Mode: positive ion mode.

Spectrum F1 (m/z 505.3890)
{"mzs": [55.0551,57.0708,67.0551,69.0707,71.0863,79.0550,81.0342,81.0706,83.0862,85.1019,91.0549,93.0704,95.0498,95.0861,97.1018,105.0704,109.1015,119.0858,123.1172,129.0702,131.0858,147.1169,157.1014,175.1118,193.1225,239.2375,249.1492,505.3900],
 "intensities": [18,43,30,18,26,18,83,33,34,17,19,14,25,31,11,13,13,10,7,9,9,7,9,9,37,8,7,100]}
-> Ion formula C31H53O5+; adduct and structure open. Collision energy 27.5.
Peak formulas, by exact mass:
  55.0551 C4H7+
  57.0708 C4H9+
  67.0551 C5H7+
  69.0707 C5H9+
  71.0863 C5H11+
  79.0550 C6H7+
  81.0342 C5H5O+
  81.0706 C6H9+
  83.0862 C6H11+
  85.1019 C6H13+
  91.0549 C7H7+
  93.0704 C7H9+
  95.0498 C6H7O+
  95.0861 C7H11+
  97.1018 C7H13+
  105.0704 C8H9+
  109.1015 C8H13+
  119.0858 C9H11+
  123.1172 C9H15+
  129.0702 C10H9+
  131.0858 C10H11+
  147.1169 C11H15+
  157.1014 C12H13+
  175.1118 C12H15O+
  193.1225 C12H17O2+
  239.2375 C16H31O+
  249.1492 C15H21O3+
  505.3900 C31H53O5+ (precursor)

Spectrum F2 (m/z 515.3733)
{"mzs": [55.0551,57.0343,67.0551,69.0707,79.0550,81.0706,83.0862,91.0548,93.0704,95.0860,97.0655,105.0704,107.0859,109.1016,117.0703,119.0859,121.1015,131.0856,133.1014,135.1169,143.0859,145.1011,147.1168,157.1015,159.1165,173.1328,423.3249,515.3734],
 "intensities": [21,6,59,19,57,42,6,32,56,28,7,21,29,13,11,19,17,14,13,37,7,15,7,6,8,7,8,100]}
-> Ion formula C32H51O5+; adduct and structure open. Collision energy 27.5.
Peak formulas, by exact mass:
  55.0551 C4H7+
  57.0343 C3H5O+
  67.0551 C5H7+
  69.0707 C5H9+
  79.0550 C6H7+
  81.0706 C6H9+
  83.0862 C6H11+
  91.0548 C7H7+
  93.0704 C7H9+
  95.0860 C7H11+
  97.0655 C6H9O+
  105.0704 C8H9+
  107.0859 C8H11+
  109.1016 C8H13+
  117.0703 C9H9+
  119.0859 C9H11+
  121.1015 C9H13+
  131.0856 C10H11+
  133.1014 C10H13+
  135.1169 C10H15+
  143.0859 C11H11+
  145.1011 C11H13+
  147.1168 C11H15+
  157.1015 C12H13+
  159.1165 C12H15+
  173.1328 C13H17+
  515.3734 C32H51O5+ (precursor)

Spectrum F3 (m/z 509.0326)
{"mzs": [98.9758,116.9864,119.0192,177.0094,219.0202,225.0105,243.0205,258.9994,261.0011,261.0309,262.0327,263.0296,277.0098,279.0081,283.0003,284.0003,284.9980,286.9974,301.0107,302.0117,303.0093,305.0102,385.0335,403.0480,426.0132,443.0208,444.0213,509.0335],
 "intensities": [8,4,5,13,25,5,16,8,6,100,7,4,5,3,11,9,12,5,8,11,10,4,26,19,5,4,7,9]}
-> Unknown. Collision energy 27.5.

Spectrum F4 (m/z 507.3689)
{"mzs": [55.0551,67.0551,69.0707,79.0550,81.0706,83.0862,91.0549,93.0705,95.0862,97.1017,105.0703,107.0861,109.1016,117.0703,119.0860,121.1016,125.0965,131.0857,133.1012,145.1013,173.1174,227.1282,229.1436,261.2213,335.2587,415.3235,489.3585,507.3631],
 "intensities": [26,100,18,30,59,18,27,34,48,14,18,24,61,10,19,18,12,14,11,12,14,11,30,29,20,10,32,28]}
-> Ion formula C30H51O6+; adduct and structure open. Collision energy 27.5.
Peak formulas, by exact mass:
  55.0551 C4H7+
  67.0551 C5H7+
  69.0707 C5H9+
  79.0550 C6H7+
  81.0706 C6H9+
  83.0862 C6H11+
  91.0549 C7H7+
  93.0705 C7H9+
  95.0862 C7H11+
  97.1017 C7H13+
  105.0703 C8H9+
  107.0861 C8H11+
  109.1016 C8H13+
  117.0703 C9H9+
  119.0860 C9H11+
  121.1016 C9H13+
  125.0965 C8H13O+
  131.0857 C10H11+
  133.1012 C10H13+
  145.1013 C11H13+
  173.1174 C9H17O3+
  227.1282 C12H19O4+
  229.1436 C12H21O4+
  261.2213 C18H29O+
  335.2587 C21H35O3+
  489.3585 C30H49O5+ (H2O lost)
  507.3631 C30H51O6+ (precursor)

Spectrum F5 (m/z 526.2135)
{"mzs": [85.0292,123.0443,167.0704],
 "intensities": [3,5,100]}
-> Ion C21H36NO14+, likely [M+NH4]+ of C21H32O14; structure open. Collision energy 27.5.
Peak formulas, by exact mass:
  123.0443 C7H7O2+
  167.0704 C9H11O3+

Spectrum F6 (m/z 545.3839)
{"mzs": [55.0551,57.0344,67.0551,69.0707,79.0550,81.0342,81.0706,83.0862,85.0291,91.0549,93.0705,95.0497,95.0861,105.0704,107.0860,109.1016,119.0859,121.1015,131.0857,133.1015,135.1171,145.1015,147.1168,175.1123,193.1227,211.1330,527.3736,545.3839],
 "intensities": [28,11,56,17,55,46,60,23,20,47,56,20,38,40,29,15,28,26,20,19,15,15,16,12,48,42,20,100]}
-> Ion formula C33H53O6+; adduct and structure open. Collision energy 27.5.
Peak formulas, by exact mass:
  55.0551 C4H7+
  57.0344 C3H5O+
  67.0551 C5H7+
  69.0707 C5H9+
  79.0550 C6H7+
  81.0342 C5H5O+
  81.0706 C6H9+
  83.0862 C6H11+
  85.0291 C4H5O2+
  91.0549 C7H7+
  93.0705 C7H9+
  95.0497 C6H7O+
  95.0861 C7H11+
  105.0704 C8H9+
  107.0860 C8H11+
  109.1016 C8H13+
  119.0859 C9H11+
  121.1015 C9H13+
  131.0857 C10H11+
  133.1015 C10H13+
  135.1171 C10H15+
  145.1015 C11H13+
  147.1168 C11H15+
  175.1123 C12H15O+
  193.1227 C12H17O2+
  211.1330 C12H19O3+
  527.3736 C33H51O5+ (H2O lost)
  545.3839 C33H53O6+ (precursor)

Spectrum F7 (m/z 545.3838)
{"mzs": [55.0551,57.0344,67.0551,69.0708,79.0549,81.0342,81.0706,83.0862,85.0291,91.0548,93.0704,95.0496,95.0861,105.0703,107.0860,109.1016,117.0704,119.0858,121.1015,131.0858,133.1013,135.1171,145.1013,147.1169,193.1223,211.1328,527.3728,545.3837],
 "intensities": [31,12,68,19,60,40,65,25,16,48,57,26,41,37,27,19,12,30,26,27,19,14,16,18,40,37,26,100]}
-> Ion formula C33H53O6+; adduct and structure open. Collision energy 27.5.
Peak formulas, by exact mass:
  55.0551 C4H7+
  57.0344 C3H5O+
  67.0551 C5H7+
  69.0708 C5H9+
  79.0549 C6H7+
  81.0342 C5H5O+
  81.0706 C6H9+
  83.0862 C6H11+
  85.0291 C4H5O2+
  91.0548 C7H7+
  93.0704 C7H9+
  95.0496 C6H7O+
  95.0861 C7H11+
  105.0703 C8H9+
  107.0860 C8H11+
  109.1016 C8H13+
  117.0704 C9H9+
  119.0858 C9H11+
  121.1015 C9H13+
  131.0858 C10H11+
  133.1013 C10H13+
  135.1171 C10H15+
  145.1013 C11H13+
  147.1169 C11H15+
  193.1223 C12H17O2+
  211.1328 C12H19O3+
  527.3728 C33H51O5+ (H2O lost)
  545.3837 C33H53O6+ (precursor)

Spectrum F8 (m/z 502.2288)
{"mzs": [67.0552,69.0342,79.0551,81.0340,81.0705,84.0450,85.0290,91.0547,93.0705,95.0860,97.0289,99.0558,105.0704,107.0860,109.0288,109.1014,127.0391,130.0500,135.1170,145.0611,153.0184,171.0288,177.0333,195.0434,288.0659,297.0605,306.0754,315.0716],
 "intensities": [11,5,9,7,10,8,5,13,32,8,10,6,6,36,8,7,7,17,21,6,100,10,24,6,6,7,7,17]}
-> Ion C23H36NO11+, likely [M+NH4]+ of C23H32O11; structure open. Collision energy 27.5.
Peak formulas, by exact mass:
  67.0552 C5H7+
  69.0342 C4H5O+
  79.0551 C6H7+
  81.0340 C5H5O+
  81.0705 C6H9+
  85.0290 C4H5O2+
  91.0547 C7H7+
  93.0705 C7H9+
  95.0860 C7H11+
  97.0289 C5H5O2+
  105.0704 C8H9+
  107.0860 C8H11+
  109.0288 C6H5O2+
  109.1014 C8H13+
  127.0391 C6H7O3+
  135.1170 C10H15+
  153.0184 C7H5O4+
  171.0288 C7H7O5+
  195.0434 C13H7O2+
  297.0605 C13H13O8+
  315.0716 C13H15O9+

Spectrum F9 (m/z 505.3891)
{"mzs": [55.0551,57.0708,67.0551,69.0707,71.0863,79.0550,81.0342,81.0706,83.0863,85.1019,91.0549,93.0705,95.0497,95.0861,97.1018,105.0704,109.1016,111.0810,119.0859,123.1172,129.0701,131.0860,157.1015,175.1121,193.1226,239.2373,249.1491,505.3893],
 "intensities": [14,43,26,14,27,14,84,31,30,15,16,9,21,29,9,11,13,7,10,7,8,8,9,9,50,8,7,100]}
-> Ion formula C31H53O5+; adduct and structure open. Collision energy 27.5.
Peak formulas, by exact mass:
  55.0551 C4H7+
  57.0708 C4H9+
  67.0551 C5H7+
  69.0707 C5H9+
  71.0863 C5H11+
  79.0550 C6H7+
  81.0342 C5H5O+
  81.0706 C6H9+
  83.0863 C6H11+
  85.1019 C6H13+
  91.0549 C7H7+
  93.0705 C7H9+
  95.0497 C6H7O+
  95.0861 C7H11+
  97.1018 C7H13+
  105.0704 C8H9+
  109.1016 C8H13+
  111.0810 C7H11O+
  119.0859 C9H11+
  123.1172 C9H15+
  129.0701 C10H9+
  131.0860 C10H11+
  157.1015 C12H13+
  175.1121 C12H15O+
  193.1226 C12H17O2+
  239.2373 C16H31O+
  249.1491 C15H21O3+
  505.3893 C31H53O5+ (precursor)

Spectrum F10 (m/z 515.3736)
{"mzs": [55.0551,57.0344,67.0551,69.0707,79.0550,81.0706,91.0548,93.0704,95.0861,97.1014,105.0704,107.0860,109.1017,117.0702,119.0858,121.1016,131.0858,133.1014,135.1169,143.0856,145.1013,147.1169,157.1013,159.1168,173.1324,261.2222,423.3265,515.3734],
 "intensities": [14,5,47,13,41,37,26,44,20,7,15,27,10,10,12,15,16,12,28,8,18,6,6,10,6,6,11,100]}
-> Ion formula C32H51O5+; adduct and structure open. Collision energy 27.5.
Peak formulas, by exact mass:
  55.0551 C4H7+
  57.0344 C3H5O+
  67.0551 C5H7+
  69.0707 C5H9+
  79.0550 C6H7+
  81.0706 C6H9+
  91.0548 C7H7+
  93.0704 C7H9+
  95.0861 C7H11+
  97.1014 C7H13+
  105.0704 C8H9+
  107.0860 C8H11+
  109.1017 C8H13+
  117.0702 C9H9+
  119.0858 C9H11+
  121.1016 C9H13+
  131.0858 C10H11+
  133.1014 C10H13+
  135.1169 C10H15+
  143.0856 C11H11+
  145.1013 C11H13+
  147.1169 C11H15+
  157.1013 C12H13+
  159.1168 C12H15+
  173.1324 C13H17+
  261.2222 C18H29O+
  423.3265 C29H43O2+ (C3H8O3 lost)
  515.3734 C32H51O5+ (precursor)

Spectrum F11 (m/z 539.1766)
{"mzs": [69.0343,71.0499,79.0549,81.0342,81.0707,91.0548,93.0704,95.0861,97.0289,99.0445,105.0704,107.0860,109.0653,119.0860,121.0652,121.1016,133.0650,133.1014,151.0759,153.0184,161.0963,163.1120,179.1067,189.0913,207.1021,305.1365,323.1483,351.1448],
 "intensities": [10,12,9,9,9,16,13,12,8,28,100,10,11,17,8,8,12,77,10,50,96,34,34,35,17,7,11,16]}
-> Best ion formula, uncertain: C25H31O13+. Collision energy 27.5.
Peak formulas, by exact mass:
  69.0343 C4H5O+
  71.0499 C4H7O+
  79.0549 C6H7+
  81.0342 C5H5O+
  81.0707 C6H9+
  91.0548 C7H7+
  93.0704 C7H9+
  95.0861 C7H11+
  97.0289 C5H5O2+
  99.0445 C5H7O2+
  105.0704 C8H9+
  107.0860 C8H11+
  109.0653 C7H9O+
  119.0860 C9H11+
  121.0652 C8H9O+
  121.1016 C9H13+
  133.0650 C9H9O+
  133.1014 C10H13+
  151.0759 C9H11O2+
  153.0184 C7H5O4+
  161.0963 C11H13O+
  163.1120 C11H15O+
  179.1067 C11H15O2+
  189.0913 C12H13O2+
  207.1021 C12H15O3+
  351.1448 C18H23O7+

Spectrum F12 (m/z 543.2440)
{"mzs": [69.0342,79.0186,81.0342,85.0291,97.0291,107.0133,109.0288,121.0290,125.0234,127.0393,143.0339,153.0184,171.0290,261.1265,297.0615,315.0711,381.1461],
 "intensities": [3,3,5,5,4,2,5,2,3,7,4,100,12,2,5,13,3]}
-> Ion formula C26H39O12+; adduct and structure open. Collision energy 27.5.
Peak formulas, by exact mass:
  81.0342 C5H5O+
  85.0291 C4H5O2+
  109.0288 C6H5O2+
  127.0393 C6H7O3+
  143.0339 C6H7O4+
  153.0184 C7H5O4+
  171.0290 C7H7O5+
  297.0615 C13H13O8+
  315.0711 C13H15O9+
Candidates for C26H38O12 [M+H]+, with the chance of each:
  CC(CCC1(O)C(C)CC(=O)CC1(C)C)OC1OC(COC(=O)c2cc(O)c(O)c(O)c2)C(O)C(O)C1O (in silico): 7%
  CC(O)C=CC1(O)C(C)CC(OC2OC(COC(=O)c3cc(O)c(O)c(O)c3)C(O)C(O)C2O)CC1(C)C (in silico): 3%
  none of these: 90%

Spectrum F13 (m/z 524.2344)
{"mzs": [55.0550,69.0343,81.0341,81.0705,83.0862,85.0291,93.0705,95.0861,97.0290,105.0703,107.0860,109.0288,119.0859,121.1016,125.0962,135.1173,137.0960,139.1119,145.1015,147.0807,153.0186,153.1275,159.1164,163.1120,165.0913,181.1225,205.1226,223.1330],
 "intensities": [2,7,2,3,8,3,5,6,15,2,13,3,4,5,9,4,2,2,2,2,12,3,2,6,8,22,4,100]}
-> Ion C22H38NO13+, likely [M+NH4]+ of C22H34O13; structure open. Collision energy 27.5.
Peak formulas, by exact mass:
  69.0343 C4H5O+
  83.0862 C6H11+
  93.0705 C7H9+
  95.0861 C7H11+
  97.0290 C5H5O2+
  107.0860 C8H11+
  121.1016 C9H13+
  125.0962 C8H13O+
  135.1173 C10H15+
  153.0186 C7H5O4+
  163.1120 C11H15O+
  165.0913 C10H13O2+
  181.1225 C11H17O2+
  205.1226 C13H17O2+
  223.1330 C13H19O3+

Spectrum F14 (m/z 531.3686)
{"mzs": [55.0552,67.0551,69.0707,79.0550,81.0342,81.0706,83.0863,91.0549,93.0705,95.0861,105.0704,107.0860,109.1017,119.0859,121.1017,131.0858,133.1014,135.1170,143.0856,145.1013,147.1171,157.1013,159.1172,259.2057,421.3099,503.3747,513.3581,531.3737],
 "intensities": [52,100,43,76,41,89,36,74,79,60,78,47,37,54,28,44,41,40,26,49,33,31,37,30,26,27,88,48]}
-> Ion formula C32H51O6+; adduct and structure open. Collision energy 27.5.
Peak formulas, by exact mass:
  55.0552 C4H7+
  67.0551 C5H7+
  69.0707 C5H9+
  79.0550 C6H7+
  81.0342 C5H5O+
  81.0706 C6H9+
  83.0863 C6H11+
  91.0549 C7H7+
  93.0705 C7H9+
  95.0861 C7H11+
  105.0704 C8H9+
  107.0860 C8H11+
  109.1017 C8H13+
  119.0859 C9H11+
  121.1017 C9H13+
  131.0858 C10H11+
  133.1014 C10H13+
  135.1170 C10H15+
  143.0856 C11H11+
  145.1013 C11H13+
  147.1171 C11H15+
  157.1013 C12H13+
  159.1172 C12H15+
  259.2057 C18H27O+
  421.3099 C29H41O2+
  503.3747 C31H51O5+ (CO lost)
  513.3581 C32H49O5+ (H2O lost)
  531.3737 C32H51O6+ (precursor)

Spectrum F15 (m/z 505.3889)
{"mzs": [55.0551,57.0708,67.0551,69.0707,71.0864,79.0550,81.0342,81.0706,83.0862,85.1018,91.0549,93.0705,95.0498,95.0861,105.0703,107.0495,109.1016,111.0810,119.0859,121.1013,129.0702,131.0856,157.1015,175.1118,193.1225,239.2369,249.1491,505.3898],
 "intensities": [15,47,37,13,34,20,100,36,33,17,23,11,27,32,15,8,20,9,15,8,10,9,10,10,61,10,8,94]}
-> Ion formula C31H53O5+; adduct and structure open. Collision energy 27.5.
Peak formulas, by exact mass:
  55.0551 C4H7+
  57.0708 C4H9+
  67.0551 C5H7+
  69.0707 C5H9+
  71.0864 C5H11+
  79.0550 C6H7+
  81.0342 C5H5O+
  81.0706 C6H9+
  83.0862 C6H11+
  85.1018 C6H13+
  91.0549 C7H7+
  93.0705 C7H9+
  95.0498 C6H7O+
  95.0861 C7H11+
  105.0703 C8H9+
  107.0495 C7H7O+
  109.1016 C8H13+
  111.0810 C7H11O+
  119.0859 C9H11+
  121.1013 C9H13+
  129.0702 C10H9+
  131.0856 C10H11+
  157.1015 C12H13+
  175.1118 C12H15O+
  193.1225 C12H17O2+
  239.2369 C16H31O+
  249.1491 C15H21O3+
  505.3898 C31H53O5+ (precursor)

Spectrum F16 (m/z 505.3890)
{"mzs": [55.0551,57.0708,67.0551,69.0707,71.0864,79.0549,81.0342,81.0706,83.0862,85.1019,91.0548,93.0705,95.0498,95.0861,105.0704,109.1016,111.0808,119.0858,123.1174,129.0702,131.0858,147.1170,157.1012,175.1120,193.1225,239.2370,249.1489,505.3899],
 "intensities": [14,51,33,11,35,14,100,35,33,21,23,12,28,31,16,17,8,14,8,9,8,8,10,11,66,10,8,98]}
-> Ion formula C31H53O5+; adduct and structure open. Collision energy 27.5.
Peak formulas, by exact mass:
  55.0551 C4H7+
  57.0708 C4H9+
  67.0551 C5H7+
  69.0707 C5H9+
  71.0864 C5H11+
  79.0549 C6H7+
  81.0342 C5H5O+
  81.0706 C6H9+
  83.0862 C6H11+
  85.1019 C6H13+
  91.0548 C7H7+
  93.0705 C7H9+
  95.0498 C6H7O+
  95.0861 C7H11+
  105.0704 C8H9+
  109.1016 C8H13+
  111.0808 C7H11O+
  119.0858 C9H11+
  123.1174 C9H15+
  129.0702 C10H9+
  131.0858 C10H11+
  147.1170 C11H15+
  157.1012 C12H13+
  175.1120 C12H15O+
  193.1225 C12H17O2+
  239.2370 C16H31O+
  249.1489 C15H21O3+
  505.3899 C31H53O5+ (precursor)

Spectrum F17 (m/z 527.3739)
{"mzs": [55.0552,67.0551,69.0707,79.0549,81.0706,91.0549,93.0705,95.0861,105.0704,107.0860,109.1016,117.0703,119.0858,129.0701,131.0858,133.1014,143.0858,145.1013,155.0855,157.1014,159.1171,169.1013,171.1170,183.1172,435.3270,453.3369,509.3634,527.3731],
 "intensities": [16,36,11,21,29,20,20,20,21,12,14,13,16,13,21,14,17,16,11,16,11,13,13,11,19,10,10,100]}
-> Ion formula C33H51O5+; adduct and structure open. Collision energy 27.5.
Peak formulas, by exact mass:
  55.0552 C4H7+
  67.0551 C5H7+
  69.0707 C5H9+
  79.0549 C6H7+
  81.0706 C6H9+
  91.0549 C7H7+
  93.0705 C7H9+
  95.0861 C7H11+
  105.0704 C8H9+
  107.0860 C8H11+
  109.1016 C8H13+
  117.0703 C9H9+
  119.0858 C9H11+
  129.0701 C10H9+
  131.0858 C10H11+
  133.1014 C10H13+
  143.0858 C11H11+
  145.1013 C11H13+
  155.0855 C12H11+
  157.1014 C12H13+
  159.1171 C12H15+
  169.1013 C13H13+
  171.1170 C13H15+
  183.1172 C14H15+
  435.3270 C30H43O2+ (C3H8O3 lost)
  453.3369 C30H45O3+ (C3H6O2 lost)
  509.3634 C33H49O4+ (H2O lost)
  527.3731 C33H51O5+ (precursor)

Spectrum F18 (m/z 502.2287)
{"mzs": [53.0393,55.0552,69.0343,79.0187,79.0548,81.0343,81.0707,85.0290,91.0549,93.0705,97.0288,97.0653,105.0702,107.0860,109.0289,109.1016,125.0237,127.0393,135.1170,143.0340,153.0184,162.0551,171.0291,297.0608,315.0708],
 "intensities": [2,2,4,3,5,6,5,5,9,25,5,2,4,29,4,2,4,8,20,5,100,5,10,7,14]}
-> Ion C23H36NO11+, likely [M+NH4]+ of C23H32O11; structure open. Collision energy 27.5.
Peak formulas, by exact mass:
  79.0548 C6H7+
  81.0343 C5H5O+
  81.0707 C6H9+
  85.0290 C4H5O2+
  91.0549 C7H7+
  93.0705 C7H9+
  97.0288 C5H5O2+
  107.0860 C8H11+
  109.0289 C6H5O2+
  127.0393 C6H7O3+
  135.1170 C10H15+
  143.0340 C6H7O4+
  153.0184 C7H5O4+
  162.0551 C9H8NO2+
  171.0291 C7H7O5+
  297.0608 C13H13O8+
  315.0708 C13H15O9+

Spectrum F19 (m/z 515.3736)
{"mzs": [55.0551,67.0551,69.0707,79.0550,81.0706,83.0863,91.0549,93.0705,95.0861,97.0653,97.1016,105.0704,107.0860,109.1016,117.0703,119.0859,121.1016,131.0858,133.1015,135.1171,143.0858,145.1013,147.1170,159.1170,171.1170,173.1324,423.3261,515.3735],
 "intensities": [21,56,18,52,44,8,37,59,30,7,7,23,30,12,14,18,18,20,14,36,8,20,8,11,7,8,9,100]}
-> Ion formula C32H51O5+; adduct and structure open. Collision energy 27.5.
Peak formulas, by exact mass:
  55.0551 C4H7+
  67.0551 C5H7+
  69.0707 C5H9+
  79.0550 C6H7+
  81.0706 C6H9+
  83.0863 C6H11+
  91.0549 C7H7+
  93.0705 C7H9+
  95.0861 C7H11+
  97.0653 C6H9O+
  97.1016 C7H13+
  105.0704 C8H9+
  107.0860 C8H11+
  109.1016 C8H13+
  117.0703 C9H9+
  119.0859 C9H11+
  121.1016 C9H13+
  131.0858 C10H11+
  133.1015 C10H13+
  135.1171 C10H15+
  143.0858 C11H11+
  145.1013 C11H13+
  147.1170 C11H15+
  159.1170 C12H15+
  171.1170 C13H15+
  173.1324 C13H17+
  423.3261 C29H43O2+ (C3H8O3 lost)
  515.3735 C32H51O5+ (precursor)

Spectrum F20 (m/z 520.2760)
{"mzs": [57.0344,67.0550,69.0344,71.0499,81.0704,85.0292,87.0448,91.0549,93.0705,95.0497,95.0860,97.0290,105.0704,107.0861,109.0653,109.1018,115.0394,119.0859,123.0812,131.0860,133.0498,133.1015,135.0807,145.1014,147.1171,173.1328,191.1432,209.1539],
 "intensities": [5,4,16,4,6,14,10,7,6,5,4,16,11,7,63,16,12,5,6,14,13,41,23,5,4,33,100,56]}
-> Ion C24H42NO11+, likely [M+NH4]+ of C24H38O11; structure open. Collision energy 27.5.
Peak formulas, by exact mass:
  57.0344 C3H5O+
  69.0344 C4H5O+
  81.0704 C6H9+
  85.0292 C4H5O2+
  87.0448 C4H7O2+
  91.0549 C7H7+
  93.0705 C7H9+
  95.0497 C6H7O+
  95.0860 C7H11+
  97.0290 C5H5O2+
  105.0704 C8H9+
  107.0861 C8H11+
  109.0653 C7H9O+
  109.1018 C8H13+
  115.0394 C5H7O3+
  119.0859 C9H11+
  123.0812 C8H11O+
  131.0860 C10H11+
  133.0498 C5H9O4+
  133.1015 C10H13+
  135.0807 C9H11O+
  145.1014 C11H13+
  173.1328 C13H17+
  191.1432 C13H19O+
  209.1539 C13H21O2+

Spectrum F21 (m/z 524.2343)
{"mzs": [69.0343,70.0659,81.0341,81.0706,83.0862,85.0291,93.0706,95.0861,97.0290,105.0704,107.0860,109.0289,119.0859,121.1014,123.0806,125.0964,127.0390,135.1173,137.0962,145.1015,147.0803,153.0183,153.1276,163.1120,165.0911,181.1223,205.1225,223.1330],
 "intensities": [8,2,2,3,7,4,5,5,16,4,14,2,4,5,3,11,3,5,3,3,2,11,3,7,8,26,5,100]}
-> Ion C22H38NO13+, likely [M+NH4]+ of C22H34O13; structure open. Collision energy 27.5.
Peak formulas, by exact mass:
  69.0343 C4H5O+
  83.0862 C6H11+
  85.0291 C4H5O2+
  93.0706 C7H9+
  95.0861 C7H11+
  97.0290 C5H5O2+
  107.0860 C8H11+
  121.1014 C9H13+
  125.0964 C8H13O+
  135.1173 C10H15+
  153.0183 C7H5O4+
  163.1120 C11H15O+
  165.0911 C10H13O2+
  181.1223 C11H17O2+
  205.1225 C13H17O2+
  223.1330 C13H19O3+

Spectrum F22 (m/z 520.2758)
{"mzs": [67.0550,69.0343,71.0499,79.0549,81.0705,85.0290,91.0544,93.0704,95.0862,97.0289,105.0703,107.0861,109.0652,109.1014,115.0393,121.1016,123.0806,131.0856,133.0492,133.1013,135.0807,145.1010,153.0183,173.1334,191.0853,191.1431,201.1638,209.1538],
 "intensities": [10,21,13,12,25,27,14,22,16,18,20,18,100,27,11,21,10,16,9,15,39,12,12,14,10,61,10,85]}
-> Ion C24H42NO11+, likely [M+NH4]+ of C24H38O11; structure open. Collision energy 27.5.
Peak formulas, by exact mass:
  67.0550 C5H7+
  69.0343 C4H5O+
  71.0499 C4H7O+
  79.0549 C6H7+
  81.0705 C6H9+
  85.0290 C4H5O2+
  91.0544 C7H7+
  93.0704 C7H9+
  95.0862 C7H11+
  97.0289 C5H5O2+
  105.0703 C8H9+
  107.0861 C8H11+
  109.0652 C7H9O+
  109.1014 C8H13+
  115.0393 C5H7O3+
  121.1016 C9H13+
  123.0806 C8H11O+
  131.0856 C10H11+
  133.0492 C5H9O4+
  133.1013 C10H13+
  135.0807 C9H11O+
  145.1010 C11H13+
  153.0183 C7H5O4+
  173.1334 C13H17+
  191.0853 C15H11+
  191.1431 C13H19O+
  201.1638 C15H21+
  209.1538 C13H21O2+

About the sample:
Organism listed for the study: Toxicodendron succedaneum
MS platform: Q Exactive
Data set: Reference metabolome of Toxicodendron succedaneum, several tissues, redundant spectra removed
